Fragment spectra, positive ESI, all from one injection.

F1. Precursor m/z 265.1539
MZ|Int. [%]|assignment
265.155|11|C14H21N2O3+ precursor
262.082|5|
249.145|8|
246.132|5|
244.909|5|
231.022|7|
225.025|4|
224.020|4|
221.166|5|C13H21N2O+ loss of CO2
220.061|9|
214.936|6|
209.099|6|
205.063|6|
205.036|5|
202.032|5|
200.126|6|
186.099|5|
178.002|6|
172.862|6|
146.096|4|C10H12N+
131.083|6|
123.080|9|C8H11O+
121.086|12|C5H13O3+
120.080|100|C8H10N+
118.086|5|C5H12NO2+
105.049|8|
103.051|5|C3H7N2O2+
97.098|5|
Best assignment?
Ion C14H21N2O3+, likely [M+H]+ of C14H20N2O3; structure open. Likely class: Carboxylic acids and derivatives. Confidence 0.92. It comes off at 1.2 min.
Possible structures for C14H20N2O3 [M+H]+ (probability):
- Phenylalanylvaline, CC(C)C(NC(=O)C(N)Cc1ccccc1)C(=O)O 0.15
- not listed 0.85

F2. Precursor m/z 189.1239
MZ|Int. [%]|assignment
189.123|55|C8H17N2O3+ precursor
183.970|8|
172.099|8|
170.059|9|
160.076|7|
147.063|14|
146.061|54|
144.076|8|
143.119|100|C7H15N2O+ loss of CH2O2
141.959|9|
137.956|7|
132.103|48|C6H14NO2+ loss of C2H3NO
131.975|7|
129.069|8|
119.001|8|
118.943|8|
118.066|25|C8H8N+ loss of H9NO3
117.059|8|
113.967|10|
108.052|7|
99.070|10|
97.968|6|
90.057|7|
89.040|8|
86.097|41|C5H12N+
85.066|9|C5H9O+
84.961|9|
75.053|7|
Which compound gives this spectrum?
Ion C8H17N2O3+, likely [M+H]+ of C8H16N2O3; structure open. Likely class: Carboxylic acids and derivatives. Confidence 0.91. It comes off at 0.6 min.
Possible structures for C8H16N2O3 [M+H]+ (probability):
- Gly-Ile, CCC(C)C(NC(=O)CN)C(=O)O 0.14
- Gly-Leu, CC(C)CC(NC(=O)CN)C(=O)O 0.13
- 3-methyl-2-(methylcarbamoylamino)pentanoic acid, CCC(C)C(NC(=O)NC)C(=O)O 0.04
- not listed 0.69

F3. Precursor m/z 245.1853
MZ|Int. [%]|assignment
245.185|32|C12H25N2O3+ precursor
228.162|6|
227.192|4|
227.141|5|
225.122|4|
214.122|4|
210.145|3|
204.110|3|
204.011|3|
198.955|3|
198.131|3|
197.126|3|
189.958|3|
182.156|3|
182.110|4|
180.935|4|
164.121|3|
158.074|4|
156.959|3|
149.095|3|
137.058|3|
129.100|11|
124.015|3|
121.100|4|
115.086|3|
111.049|3|
86.097|100|C5H12N+
84.081|8|C5H10N+
Which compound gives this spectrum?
Ion C12H25N2O3+, likely [M+H]+ of C12H24N2O3; structure open. Likely class: Carboxylic acids and derivatives. Confidence 0.94. It comes off at 1.4 min.
Possible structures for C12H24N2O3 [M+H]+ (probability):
- Leucylleucine, CC(C)CC(N)C(=O)NC(CC(C)C)C(=O)O 0.07
- H-Leu-Ile-OH, CCC(C)C(NC(=O)C(N)CC(C)C)C(=O)O 0.05
- not listed 0.88

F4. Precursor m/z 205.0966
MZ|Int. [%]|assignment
205.097|6|C11H13N2O2+ precursor
189.072|3|
188.070|100|C11H10NO2+ loss of NH3
170.059|3|C11H8NO+ loss of H2O + NH3
159.090|5|
146.060|27|C9H8NO+ loss of C2H5NO
144.080|7|C10H10N+ loss of CH3NO2
143.072|6|
132.080|6|C9H10N+ loss of C2H3NO2
130.066|3|C9H8N+ loss of C2H5NO2
118.065|12|C8H8N+ loss of C3H5NO2
115.055|2|C9H7+ loss of C2H6N2O2
Annotation?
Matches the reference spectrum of Tryptophan. Formula C11H12N2O2, ion [M+H]+, structure NC(Cc1c[nH]c2ccccc12)C(=O)O. Alternative with the same formula: O=C(O)CNCc1c[nH]c2ccccc12. Class: Organoheterocyclic compounds > Indoles and derivatives. It comes off at 1.0 min.

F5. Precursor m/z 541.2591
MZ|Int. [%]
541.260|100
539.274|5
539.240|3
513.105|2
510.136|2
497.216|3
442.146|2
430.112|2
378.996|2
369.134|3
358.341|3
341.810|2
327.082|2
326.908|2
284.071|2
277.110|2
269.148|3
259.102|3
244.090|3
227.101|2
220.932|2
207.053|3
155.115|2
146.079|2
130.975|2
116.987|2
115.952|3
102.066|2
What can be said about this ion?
Unknown. It comes off at 0.8 min.

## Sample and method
Organism: Homo sapiens
Instrument: maXis
This injection: extract: 90% ethanol; method: RP C18 LC-MS/MS positive, maXis qTOF; material: feces (swab extract)
Study: AMG 500 antibiotics 09222016
MassIVE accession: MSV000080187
